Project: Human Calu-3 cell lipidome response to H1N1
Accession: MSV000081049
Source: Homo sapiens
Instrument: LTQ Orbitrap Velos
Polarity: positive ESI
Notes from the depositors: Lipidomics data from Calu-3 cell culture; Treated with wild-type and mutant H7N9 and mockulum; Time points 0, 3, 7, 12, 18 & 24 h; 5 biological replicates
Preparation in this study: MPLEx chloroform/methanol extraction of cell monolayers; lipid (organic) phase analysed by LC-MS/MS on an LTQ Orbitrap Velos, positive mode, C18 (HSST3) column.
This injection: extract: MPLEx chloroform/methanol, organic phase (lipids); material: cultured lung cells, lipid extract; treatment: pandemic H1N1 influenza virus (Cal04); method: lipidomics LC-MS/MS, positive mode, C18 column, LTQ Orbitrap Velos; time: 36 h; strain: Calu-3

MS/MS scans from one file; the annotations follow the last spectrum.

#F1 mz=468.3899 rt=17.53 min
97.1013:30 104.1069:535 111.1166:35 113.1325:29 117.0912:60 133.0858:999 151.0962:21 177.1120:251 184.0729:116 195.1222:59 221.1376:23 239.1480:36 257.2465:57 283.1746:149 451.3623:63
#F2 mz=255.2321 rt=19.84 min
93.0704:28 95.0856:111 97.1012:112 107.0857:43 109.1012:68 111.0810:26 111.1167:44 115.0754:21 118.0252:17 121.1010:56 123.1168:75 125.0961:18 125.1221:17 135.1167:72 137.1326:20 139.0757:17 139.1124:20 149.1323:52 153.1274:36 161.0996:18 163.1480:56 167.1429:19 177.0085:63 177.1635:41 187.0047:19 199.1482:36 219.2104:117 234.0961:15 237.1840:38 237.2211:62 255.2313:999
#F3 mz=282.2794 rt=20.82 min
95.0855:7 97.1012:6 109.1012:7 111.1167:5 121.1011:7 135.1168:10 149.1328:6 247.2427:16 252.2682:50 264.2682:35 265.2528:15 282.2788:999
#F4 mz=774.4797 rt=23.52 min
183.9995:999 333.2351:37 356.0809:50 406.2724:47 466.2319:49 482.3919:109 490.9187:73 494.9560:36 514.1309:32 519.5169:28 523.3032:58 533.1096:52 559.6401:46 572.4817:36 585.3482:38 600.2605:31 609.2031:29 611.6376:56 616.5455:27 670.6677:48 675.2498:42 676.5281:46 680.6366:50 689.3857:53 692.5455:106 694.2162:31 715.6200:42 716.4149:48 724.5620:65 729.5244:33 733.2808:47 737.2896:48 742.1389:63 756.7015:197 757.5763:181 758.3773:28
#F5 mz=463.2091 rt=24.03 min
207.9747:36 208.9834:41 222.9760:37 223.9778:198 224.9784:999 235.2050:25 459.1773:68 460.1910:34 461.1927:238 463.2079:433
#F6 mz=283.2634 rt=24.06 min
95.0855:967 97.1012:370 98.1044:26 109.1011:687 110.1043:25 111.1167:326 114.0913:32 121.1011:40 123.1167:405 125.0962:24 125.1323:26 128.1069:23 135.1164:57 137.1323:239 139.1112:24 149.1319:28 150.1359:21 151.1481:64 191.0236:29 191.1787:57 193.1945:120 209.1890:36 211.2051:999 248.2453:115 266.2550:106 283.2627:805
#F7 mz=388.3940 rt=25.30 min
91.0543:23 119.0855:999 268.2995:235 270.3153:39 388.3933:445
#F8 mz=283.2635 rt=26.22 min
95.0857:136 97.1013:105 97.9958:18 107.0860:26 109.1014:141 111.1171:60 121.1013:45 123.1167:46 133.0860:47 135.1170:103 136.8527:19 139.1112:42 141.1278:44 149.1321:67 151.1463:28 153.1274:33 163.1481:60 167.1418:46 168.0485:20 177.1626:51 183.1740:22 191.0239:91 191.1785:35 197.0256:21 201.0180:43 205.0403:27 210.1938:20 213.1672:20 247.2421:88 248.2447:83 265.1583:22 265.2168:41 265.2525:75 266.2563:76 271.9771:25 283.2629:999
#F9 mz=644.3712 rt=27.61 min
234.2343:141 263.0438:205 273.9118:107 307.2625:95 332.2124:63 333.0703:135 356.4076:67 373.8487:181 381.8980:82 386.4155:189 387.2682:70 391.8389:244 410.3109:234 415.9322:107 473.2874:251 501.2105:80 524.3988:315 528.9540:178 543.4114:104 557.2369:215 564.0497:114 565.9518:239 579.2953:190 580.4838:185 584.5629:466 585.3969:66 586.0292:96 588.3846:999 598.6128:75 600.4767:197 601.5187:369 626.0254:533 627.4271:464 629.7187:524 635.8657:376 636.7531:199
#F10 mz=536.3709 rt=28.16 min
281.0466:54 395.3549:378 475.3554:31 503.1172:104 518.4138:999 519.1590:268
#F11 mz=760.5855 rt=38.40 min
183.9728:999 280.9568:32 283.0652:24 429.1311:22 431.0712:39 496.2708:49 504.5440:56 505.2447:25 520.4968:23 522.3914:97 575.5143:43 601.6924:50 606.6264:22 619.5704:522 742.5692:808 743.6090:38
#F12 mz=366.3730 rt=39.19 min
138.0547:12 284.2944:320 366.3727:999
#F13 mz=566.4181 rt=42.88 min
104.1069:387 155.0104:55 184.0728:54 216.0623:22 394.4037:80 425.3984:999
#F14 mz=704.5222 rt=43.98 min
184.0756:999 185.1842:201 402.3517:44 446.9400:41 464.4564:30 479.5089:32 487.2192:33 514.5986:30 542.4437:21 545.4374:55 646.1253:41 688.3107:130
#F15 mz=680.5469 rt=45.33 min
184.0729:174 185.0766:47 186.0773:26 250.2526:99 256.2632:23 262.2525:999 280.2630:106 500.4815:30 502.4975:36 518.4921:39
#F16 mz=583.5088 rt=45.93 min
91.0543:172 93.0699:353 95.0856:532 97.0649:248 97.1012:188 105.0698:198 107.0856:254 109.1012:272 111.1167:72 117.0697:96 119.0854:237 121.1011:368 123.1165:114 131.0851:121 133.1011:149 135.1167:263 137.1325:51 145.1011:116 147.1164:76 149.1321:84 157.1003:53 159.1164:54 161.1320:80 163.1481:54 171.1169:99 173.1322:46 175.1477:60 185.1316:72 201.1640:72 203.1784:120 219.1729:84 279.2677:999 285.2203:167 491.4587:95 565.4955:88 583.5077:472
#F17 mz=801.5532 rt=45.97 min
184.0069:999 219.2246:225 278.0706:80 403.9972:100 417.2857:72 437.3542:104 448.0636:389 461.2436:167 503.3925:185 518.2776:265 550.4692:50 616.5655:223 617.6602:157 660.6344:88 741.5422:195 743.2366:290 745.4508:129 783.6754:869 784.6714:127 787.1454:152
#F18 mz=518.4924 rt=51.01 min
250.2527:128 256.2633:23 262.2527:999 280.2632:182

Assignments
F1 (468.3899): Ion formula C24H54NO7+; adduct and structure open. Class: Organooxygen compounds.
Peak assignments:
451.3623 C24H51O7+ (loss of NH3)
283.1746 C12H27O7+ (loss of C12H27N)
257.2465 C16H33O2+
195.1222 C8H19O5+
117.0912 C6H13O2+
F2 (255.2321): Ion formula probably C16H31O2+.
Peak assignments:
255.2313 C16H31O2+ (precursor)
237.2211 C16H29O+ (loss of H2O)
219.2104 C16H27+ (loss of 2 H2O)
177.1635 C13H21+ (loss of C3H10O2)
167.1429 C11H19O+ (loss of C5H12O)
153.1274 C10H17O+ (loss of C6H14O)
139.1124 C9H15O+ (loss of C7H16O)
137.1326 C10H17+ (loss of C6H14O2)
135.1167 C10H15+ (loss of C6H16O2)
125.0961 C8H13O+ (loss of C8H18O)
123.1168 C9H15+ (loss of C7H16O2)
121.1010 C9H13+ (loss of C7H18O2)
115.0754 C6H11O2+ (loss of C10H20)
111.1167 C8H15+ (loss of C8H16O2)
111.0810 C7H11O+ (loss of C9H20O)
109.1012 C8H13+ (loss of C8H18O2)
107.0857 C8H11+ (loss of C8H20O2)
97.1012 C7H13+ (loss of C9H18O2)
95.0856 C7H11+ (loss of C9H20O2)
93.0704 C7H9+ (loss of C9H22O2)
F3 (282.2794): Ion formula C18H36NO+; adduct and structure open.
Peak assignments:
282.2788 C18H36NO+ (precursor)
265.2528 C18H33O+ (loss of NH3)
264.2682 C18H34N+ (loss of H2O)
252.2682 C17H34N+ (loss of CH2O)
247.2427 C18H31+ (loss of H2O + NH3)
149.1328 C11H17+ (loss of C7H19NO)
135.1168 C10H15+ (loss of C8H21NO)
121.1011 C9H13+ (loss of C9H23NO)
111.1167 C8H15+ (loss of C10H21NO)
109.1012 C8H13+ (loss of C10H23NO)
97.1012 C7H13+ (loss of C11H23NO)
95.0855 C7H11+ (loss of C11H25NO)
F4 (774.4797): Not annotated.
F5 (463.2091): Not annotated.
F6 (283.2634): Ion formula C18H35O2+; adduct and structure open.
Peak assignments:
283.2627 C18H35O2+ (precursor)
211.2051 C14H27O+ (loss of C4H8O)
193.1945 C14H25+ (loss of C4H10O2)
151.1481 C11H19+ (loss of C7H16O2)
137.1323 C10H17+ (loss of C8H18O2)
135.1164 C10H15+ (loss of C8H20O2)
123.1167 C9H15+ (loss of C9H20O2)
121.1011 C9H13+ (loss of C9H22O2)
111.1167 C8H15+ (loss of C10H20O2)
109.1011 C8H13+ (loss of C10H22O2)
97.1012 C7H13+ (loss of C11H22O2)
95.0855 C7H11+ (loss of C11H24O2)
F7 (388.3940): Ion formula C27H50N+; adduct and structure open. Class: Benzene and substituted derivatives.
Peak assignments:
388.3933 C27H50N+ (precursor)
268.2995 C18H38N+ (loss of C9H12)
119.0855 C9H11+
F8 (283.2635): Ion formula C18H35O2+; adduct and structure open.
Peak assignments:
283.2629 C18H35O2+ (precursor)
265.2525 C18H33O+ (loss of H2O)
247.2421 C18H31+ (loss of 2 H2O)
183.1740 C12H23O+ (loss of C6H12O)
153.1274 C10H17O+ (loss of C8H18O)
149.1321 C11H17+ (loss of C7H18O2)
141.1278 C9H17O+ (loss of C9H18O)
139.1112 C9H15O+ (loss of C9H20O)
135.1170 C10H15+ (loss of C8H20O2)
123.1167 C9H15+ (loss of C9H20O2)
121.1013 C9H13+ (loss of C9H22O2)
111.1171 C8H15+ (loss of C10H20O2)
109.1014 C8H13+ (loss of C10H22O2)
107.0860 C8H11+ (loss of C10H24O2)
97.1013 C7H13+ (loss of C11H22O2)
95.0857 C7H11+ (loss of C11H24O2)
F9 (644.3712): No confident match or formula.
F10 (536.3709): lysophosphatidylethanolamine; LPE 22:1; C27H54NO7P; [M+H]+.
F11 (760.5855): [M+H]+ of PE 37:1, C42H82NO8P (rule-based lipid annotation).
Peak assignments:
575.5143 C34H72O4P+ (loss of C8H11NO4)
522.3914 C27H57NO6P+
F12 (366.3730): Ion formula C24H48NO+; adduct and structure open.
Possible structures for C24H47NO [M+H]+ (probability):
0.12 N-cyclohexyloctadecanamide, CCCCCCCCCCCCCCCCCC(=O)NC1CCCCC1
0.04 N-(3-ethylcyclobutyl)octadecanamide, CCCCCCCCCCCCCCCCCC(=O)NC1CC(CC)C1
0.84 none of these
Peak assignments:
366.3727 C24H48NO+ (precursor)
284.2944 C18H38NO+ (loss of C6H10)
F13 (566.4181): Ion formula C29H61NO7P+; adduct and structure open. Class: Glycerophospholipids.
Peak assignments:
425.3984 C27H53O3+ (loss of C2H8NO4P)
394.4037 C26H52NO+ (loss of C3H9O6P)
184.0728 C5H15NO4P+
155.0104 C3H8O5P+
104.1069 C5H14NO+
F14 (704.5222): [M+H]+ of PC 30:1, C38H74NO8P.
Peak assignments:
184.0756 C12H10NO+
F15 (680.5469): Ion C40H74NO7+, likely [M+H-H2O]+ of C40H75NO8; structure open. Class: Sphingolipids.
Peak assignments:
280.2630 C18H34NO+
262.2525 C18H32N+
250.2526 C17H32N+
184.0729 C9H12O4+•
F16 (583.5088): Ion formula probably C39H67O3+.
Peak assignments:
583.5077 C39H67O3+ (precursor)
565.4955 C39H65O2+ (loss of H2O)
491.4587 C36H59+ (loss of C3H8O3)
285.2203 C20H29O+
279.2677 C19H35O+
203.1784 C15H23+
201.1640 C15H21+
185.1316 C14H17+
175.1477 C13H19+
173.1322 C13H17+
171.1169 C13H15+
163.1481 C12H19+
161.1320 C12H17+
159.1164 C12H15+
157.1003 C12H13+
149.1321 C11H17+
147.1164 C11H15+
145.1011 C11H13+
137.1325 C10H17+
135.1167 C10H15+
133.1011 C10H13+
131.0851 C10H11+
123.1165 C9H15+
121.1011 C9H13+
119.0854 C9H11+
117.0697 C9H9+
111.1167 C8H15+
109.1012 C8H13+
107.0856 C8H11+
105.0698 C8H9+
97.1012 C7H13+
97.0649 C6H9O+
95.0856 C7H11+
93.0699 C7H9+
91.0543 C7H7+
F17 (801.5532): No annotation.
F18 (518.4924): Ion formula C34H64NO2+; adduct and structure open.
Peak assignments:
280.2632 C18H34NO+
262.2527 C18H32N+
250.2527 C17H32N+
